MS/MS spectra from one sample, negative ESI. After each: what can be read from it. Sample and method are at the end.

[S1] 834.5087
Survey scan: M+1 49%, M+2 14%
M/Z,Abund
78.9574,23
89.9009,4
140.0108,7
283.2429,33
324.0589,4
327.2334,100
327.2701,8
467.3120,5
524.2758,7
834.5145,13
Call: Level 3: PE 22:6_22:6 | C49H74NO8P | [M-H]-. Chain lengths come from the fragments; sn-positions and double-bond positions are open. It comes off at 5.0 min. Collision energy 40.
Peak formulas, by exact mass: 140.0108: C2H7NO4P-; 283.2429: C21H31-; 327.2334: C22H31O2-; 524.2758: C27H43NO7P-; 834.5145: C49H73NO8P- precursor

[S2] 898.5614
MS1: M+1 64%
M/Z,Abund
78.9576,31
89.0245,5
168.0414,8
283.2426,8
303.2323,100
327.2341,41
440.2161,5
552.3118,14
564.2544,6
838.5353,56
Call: phosphatidylcholine; PC 20:4_22:6; C50H80NO8P; [M+HCOO]-. It comes off at 5.1 min. Collision energy 40.
Peak formulas, by exact mass: 89.0245: C3H5O3-; 283.2426: C21H31-; 303.2323: C20H31O2-

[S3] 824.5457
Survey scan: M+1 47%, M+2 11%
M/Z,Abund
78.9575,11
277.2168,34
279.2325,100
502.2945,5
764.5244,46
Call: Head-group and chain ions give phosphatidylcholine: PC 18:2_18:3, C44H78NO8P, [M+HCOO]-. Double-bond positions are not determined. It comes off at 5.1 min. Collision energy 40.
Peak formulas, by exact mass: 277.2168: C18H29O2-; 279.2325: C18H31O2-; 502.2945: C25H45NO7P-; 764.5244: C43H75NO8P- (loss of C2H4O2)

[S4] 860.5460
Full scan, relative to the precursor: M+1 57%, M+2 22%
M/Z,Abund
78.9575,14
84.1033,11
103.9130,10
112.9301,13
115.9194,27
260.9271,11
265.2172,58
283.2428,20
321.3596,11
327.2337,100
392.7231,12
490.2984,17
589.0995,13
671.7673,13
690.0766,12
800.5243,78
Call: Lipid: PC 17:2_22:6 (C47H78NO8P, [M+HCOO]-). It comes off at 5.2 min. Collision energy 40.
Peak formulas, by exact mass: 265.2172: C17H29O2-; 283.2428: C21H31-; 800.5243: C46H75NO8P- (loss of C2H4O2)

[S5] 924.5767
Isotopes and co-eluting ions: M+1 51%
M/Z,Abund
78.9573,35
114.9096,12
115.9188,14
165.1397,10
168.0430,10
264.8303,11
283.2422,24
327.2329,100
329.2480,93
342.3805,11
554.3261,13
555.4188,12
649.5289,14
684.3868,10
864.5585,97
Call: [M+HCOO]- of PC 22:5_22:6, C52H82NO8P (rule-based lipid annotation). It comes off at 5.2 min. Collision energy 40.
Peak formulas, by exact mass: 168.0430: C4H11NO4P-; 283.2422: C21H31-; 327.2329: C22H31O2-; 329.2480: C22H33O2-; 554.3261: C36H44NO4-; 649.5289: C39H71NO6-•; 684.3868: C35H59NO10P-

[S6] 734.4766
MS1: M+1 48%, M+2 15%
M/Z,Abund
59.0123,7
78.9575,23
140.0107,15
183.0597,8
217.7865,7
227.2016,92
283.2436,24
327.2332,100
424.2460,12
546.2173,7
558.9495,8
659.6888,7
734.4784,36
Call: PE 14:0_22:6, C41H70NO8P, [M-H]-; phosphatidylethanolamine by its class-specific fragments. Double-bond positions are not determined. It comes off at 5.2 min. Collision energy 40.
Peak formulas, by exact mass: 140.0107: C2H7NO4P-; 227.2016: C14H27O2-; 283.2436: C21H31-; 327.2332: C22H31O2-; 424.2460: C19H39NO7P-; 734.4784: C41H69NO8P- precursor

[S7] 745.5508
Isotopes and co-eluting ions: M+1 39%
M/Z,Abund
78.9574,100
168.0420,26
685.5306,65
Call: [M+HCOO]- of SM 34:2;O2, C39H77N2O6P (rule-based lipid annotation). It comes off at 5.2 min. Collision energy 40.
Peak formulas, by exact mass: 168.0420: C4H11NO4P-

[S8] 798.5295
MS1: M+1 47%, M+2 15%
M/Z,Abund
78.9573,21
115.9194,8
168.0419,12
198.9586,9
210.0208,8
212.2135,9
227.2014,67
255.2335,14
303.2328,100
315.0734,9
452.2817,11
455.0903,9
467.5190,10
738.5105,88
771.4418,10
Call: PC 14:0_20:4, C42H76NO8P, [M+HCOO]-; phosphatidylcholine by its class-specific fragments. It comes off at 5.3 min. Collision energy 40.
Peak formulas, by exact mass: 168.0419: C4H11NO4P-; 227.2014: C14H27O2-; 255.2335: C16H31O2-; 303.2328: C20H31O2-; 467.5190: C32H67O-

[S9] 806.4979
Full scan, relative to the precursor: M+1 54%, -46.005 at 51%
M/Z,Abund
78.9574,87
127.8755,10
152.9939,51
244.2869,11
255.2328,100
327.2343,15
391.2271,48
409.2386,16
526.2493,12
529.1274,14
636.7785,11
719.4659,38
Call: [M-H]- of PS 16:0_22:6, C44H74NO10P (rule-based lipid annotation). Double-bond positions are not determined. It comes off at 5.3 min. Collision energy 40.
Peak formulas, by exact mass: 255.2328: C16H31O2-; 391.2271: C26H31O3-; 409.2386: C26H33O4-; 719.4659: C41H68O8P- (loss of C3H5NO2)

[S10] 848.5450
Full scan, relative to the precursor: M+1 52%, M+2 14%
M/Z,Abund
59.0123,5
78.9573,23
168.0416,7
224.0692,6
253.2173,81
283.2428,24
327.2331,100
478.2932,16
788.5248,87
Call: phosphatidylcholine; PC 16:1_22:6; C46H78NO8P; [M+HCOO]-. It comes off at 5.3 min. Collision energy 40.
Peak formulas, by exact mass: 224.0692: C7H15NO5P-; 253.2173: C16H29O2-; 283.2428: C21H31-; 327.2331: C22H31O2-; 478.2932: C23H45NO7P-

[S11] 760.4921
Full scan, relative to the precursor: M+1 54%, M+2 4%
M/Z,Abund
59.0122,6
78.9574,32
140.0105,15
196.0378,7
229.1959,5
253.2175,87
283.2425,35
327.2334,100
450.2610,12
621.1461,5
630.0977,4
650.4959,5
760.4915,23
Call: Head-group and chain ions give phosphatidylethanolamine: PE 16:1_22:6, C43H72NO8P, [M-H]-. It comes off at 5.4 min. Collision energy 40.
Peak formulas, by exact mass: 140.0105: C6H4O4-•; 196.0378: C5H11NO5P-; 229.1959: C17H25-; 253.2175: C16H29O2-; 283.2425: C21H31-; 327.2334: C22H31O2-; 450.2610: C21H41NO7P-; 760.4915: C43H71NO8P- precursor

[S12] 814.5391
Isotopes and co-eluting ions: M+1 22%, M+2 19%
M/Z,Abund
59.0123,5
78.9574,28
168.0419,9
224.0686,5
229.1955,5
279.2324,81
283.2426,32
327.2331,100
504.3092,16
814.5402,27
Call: Ion C47H77NO8P-, likely [M-H]- of C47H78NO8P; structure open. Likely class: Glycerophospholipids. Confidence 0.99. It comes off at 5.4 min. Collision energy 40.
Peak formulas, by exact mass: 168.0419: C4H11NO4P-; 224.0686: C7H15NO5P-; 229.1955: C17H25-; 279.2324: C18H31O2-; 283.2426: C21H31-; 327.2331: C22H31O2-; 504.3092: C25H47NO7P-; 814.5402: C47H77NO8P- precursor
Chance of each structure for C47H78NO8P [M-H]-: CCC=CCC=CCC=CCC=CCC=CCC=CCCC(=O)OC(COC(=O)CCCCCCCC=CCC=CCCCCC)COP(=O)(O)OCCN(C)C 30%; CCC=CCC=CCC=CCC=CCC=CCC=CCCC(=O)OCC(COP(=O)(O)OCCN(C)C)OC(=O)CCCCCCCC=CCC=CCCCCC 29%; CCC=CCC=CCC=CCC=CCC=CCCCC(=O)OCC(COP(=O)(O)OCCN(C)C)OC(=O)CCCCCCC=CCC=CCC=CCCCCC 4%; none of these 37%

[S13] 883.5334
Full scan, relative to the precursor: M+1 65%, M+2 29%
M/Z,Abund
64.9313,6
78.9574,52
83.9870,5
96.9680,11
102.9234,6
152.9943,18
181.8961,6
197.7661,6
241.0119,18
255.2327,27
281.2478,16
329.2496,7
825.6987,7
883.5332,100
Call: PI 16:0_22:5, C47H81O13P, [M-H]-; phosphatidylinositol by its class-specific fragments. It comes off at 5.4 min. Collision energy 40.
Peak formulas, by exact mass: 241.0119: C6H10O8P-; 255.2327: C16H31O2-; 281.2478: C18H33O2-; 883.5332: C47H80O13P- precursor

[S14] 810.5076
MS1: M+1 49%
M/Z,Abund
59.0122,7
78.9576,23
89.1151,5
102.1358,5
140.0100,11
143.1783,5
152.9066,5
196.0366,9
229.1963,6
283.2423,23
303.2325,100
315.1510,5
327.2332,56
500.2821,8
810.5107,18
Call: phosphatidylethanolamine; PE 20:4_22:6; C47H74NO8P; [M-H]-. It comes off at 5.4 min. Collision energy 40.
Peak formulas, by exact mass: 229.1963: C17H25-; 283.2423: C21H31-; 303.2325: C20H31O2-; 327.2332: C22H31O2-; 810.5107: C47H73NO8P- precursor

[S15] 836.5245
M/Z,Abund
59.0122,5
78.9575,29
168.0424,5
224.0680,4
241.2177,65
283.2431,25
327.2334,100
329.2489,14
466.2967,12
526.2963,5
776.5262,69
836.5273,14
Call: Ion C49H75NO8P-, likely [M-H]- of C49H76NO8P; structure open. Likely class: Glycerophospholipids. Confidence 0.95. It comes off at 5.6 min. Collision energy 40.
Peak formulas, by exact mass: 168.0424: C4H11NO4P-; 224.0680: C7H15NO5P-; 241.2177: C15H29O2-; 283.2431: C21H31-; 327.2334: C22H31O2-; 329.2489: C22H33O2-; 466.2967: C29H40NO4-; 526.2963: C34H40NO4-; 836.5273: C49H75NO8P- precursor

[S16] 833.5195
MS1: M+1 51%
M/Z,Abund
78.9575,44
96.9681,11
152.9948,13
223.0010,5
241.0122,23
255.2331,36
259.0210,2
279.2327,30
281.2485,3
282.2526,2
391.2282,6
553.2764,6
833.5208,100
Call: Fragments are those of a phosphatidylinositol. Mass fits PI 16:0_18:2, C43H79O13P, as [M-H]-. It comes off at 5.6 min. Collision energy 40.
Peak formulas, by exact mass: 152.9948: C3H6O5P-; 223.0010: C6H8O7P-; 241.0122: C6H10O8P-; 255.2331: C16H31O2-; 259.0210: C6H12O9P-; 279.2327: C18H31O2-; 281.2485: C18H33O2-; 391.2282: C26H31O3-; 553.2764: C25H46O11P-; 833.5208: C43H78O13P- precursor

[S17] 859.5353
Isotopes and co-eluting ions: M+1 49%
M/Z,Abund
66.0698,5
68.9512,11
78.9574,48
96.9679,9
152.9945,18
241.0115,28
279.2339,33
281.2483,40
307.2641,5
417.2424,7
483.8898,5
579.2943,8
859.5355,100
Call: [M-H]- of PI 18:1_18:2, C45H81O13P (rule-based lipid annotation). It comes off at 5.6 min. Collision energy 40.
Peak formulas, by exact mass: 241.0115: C6H10O8P-; 281.2483: C18H33O2-; 307.2641: C20H35O2-; 417.2424: C28H33O3-; 579.2943: C27H48O11P-; 859.5355: C45H80O13P- precursor

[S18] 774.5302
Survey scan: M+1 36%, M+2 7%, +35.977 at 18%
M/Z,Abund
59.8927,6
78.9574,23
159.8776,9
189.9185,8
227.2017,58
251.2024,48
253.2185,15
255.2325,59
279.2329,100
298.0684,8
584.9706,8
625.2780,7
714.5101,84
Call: phosphatidylcholine; PC 32:2; C40H76NO8P; [M+HCOO]-. It comes off at 5.7 min. Collision energy 40.
Peak formulas, by exact mass: 227.2017: C14H27O2-; 255.2325: C16H31O2-; 279.2329: C18H31O2-; 298.0684: C9H17NO8P-

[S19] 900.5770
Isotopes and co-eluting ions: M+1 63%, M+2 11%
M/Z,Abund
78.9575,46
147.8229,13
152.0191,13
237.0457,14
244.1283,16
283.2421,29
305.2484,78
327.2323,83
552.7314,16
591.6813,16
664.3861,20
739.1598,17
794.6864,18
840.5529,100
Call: Level 3: PC 20:3_22:6 | C50H82NO8P | [M+HCOO]-. It comes off at 5.7 min. Collision energy 40.
Peak formulas, by exact mass: 152.0191: C3H6NO6-; 283.2421: C21H31-; 305.2484: C20H33O2-; 327.2323: C22H31O2-; 840.5529: C49H79NO8P- (loss of C2H4O2)

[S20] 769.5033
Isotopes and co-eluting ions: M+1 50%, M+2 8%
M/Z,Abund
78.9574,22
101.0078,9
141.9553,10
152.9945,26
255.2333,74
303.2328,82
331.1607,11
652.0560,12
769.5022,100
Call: phosphatidylglycerol (or its isomer BMP); PG 16:0_20:4; C42H75O10P; [M-H]-. It comes off at 5.8 min. Collision energy 40.
Peak formulas, by exact mass: 255.2333: C16H31O2-; 303.2328: C20H31O2-; 769.5022: C42H74O10P- precursor

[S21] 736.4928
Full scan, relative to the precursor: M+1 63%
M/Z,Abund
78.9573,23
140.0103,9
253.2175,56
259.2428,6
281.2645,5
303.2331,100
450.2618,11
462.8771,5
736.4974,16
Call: [M-H]- of PE 16:1_20:4, C41H72NO8P (rule-based lipid annotation). It comes off at 5.8 min. Collision energy 40.
Peak formulas, by exact mass: 253.2175: C16H29O2-; 259.2428: C19H31-; 303.2331: C20H31O2-; 450.2618: C21H41NO7P-; 736.4974: C41H71NO8P- precursor

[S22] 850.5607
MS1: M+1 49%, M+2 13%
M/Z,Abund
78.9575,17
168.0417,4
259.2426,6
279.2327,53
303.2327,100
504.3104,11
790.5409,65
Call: Lipid: PC 18:2_20:4 (C46H80NO8P, [M+HCOO]-). It comes off at 5.8 min. Collision energy 40.
Peak formulas, by exact mass: 259.2426: C19H31-; 279.2327: C18H31O2-; 303.2327: C20H31O2-

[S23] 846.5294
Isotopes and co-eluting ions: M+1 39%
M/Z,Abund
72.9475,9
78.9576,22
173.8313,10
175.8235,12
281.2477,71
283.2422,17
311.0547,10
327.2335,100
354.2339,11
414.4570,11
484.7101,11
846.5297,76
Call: Lipid PE 40:8 (C45H74NO8P, [M+CH3COO]-); chains and positions are not fixed. This ion alone may not settle the call. Confidence 0.92. It comes off at 5.8 min. Collision energy 40.
Peak formulas, by exact mass: 281.2477: C18H33O2-; 283.2422: C21H31-; 311.0547: C17H11O6-; 354.2339: C27H30-•; 846.5297: C47H77NO10P- precursor

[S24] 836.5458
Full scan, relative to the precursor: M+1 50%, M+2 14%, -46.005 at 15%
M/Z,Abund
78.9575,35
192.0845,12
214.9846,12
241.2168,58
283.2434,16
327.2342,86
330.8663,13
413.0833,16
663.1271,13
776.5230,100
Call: PC 15:0_22:6, C45H78NO8P, [M+HCOO]-; phosphatidylcholine by its class-specific fragments. It comes off at 5.8 min. Collision energy 40.
Peak formulas, by exact mass: 241.2168: C15H29O2-; 283.2434: C21H31-; 776.5230: C44H75NO8P- (loss of C2H4O2)

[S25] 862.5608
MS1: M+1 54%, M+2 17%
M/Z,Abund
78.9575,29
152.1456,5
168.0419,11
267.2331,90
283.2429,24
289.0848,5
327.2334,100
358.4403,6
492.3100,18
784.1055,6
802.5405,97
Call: Fragments are those of a phosphatidylcholine. Mass fits PC 17:1_22:6, C47H80NO8P, as [M+HCOO]-. It comes off at 5.8 min. Collision energy 40.
Peak formulas, by exact mass: 168.0419: C4H11NO4P-; 267.2331: C17H31O2-; 283.2429: C21H31-; 289.0848: C12H18O6P-; 327.2334: C22H31O2-

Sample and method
Organism: Mus musculus
Instrument: Thermo Q Exactive Plus Orbitrap
Preparation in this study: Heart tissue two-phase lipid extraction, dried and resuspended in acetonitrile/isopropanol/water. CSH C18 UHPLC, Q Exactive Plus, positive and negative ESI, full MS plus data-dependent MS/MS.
Time: 2 weeks post-surgery
Genotype: Fgf21 floxed control (wild type)
Method: negative ion mode, reversed phase C18
Material: heart
Treatment: transverse aortic constriction
Dataset: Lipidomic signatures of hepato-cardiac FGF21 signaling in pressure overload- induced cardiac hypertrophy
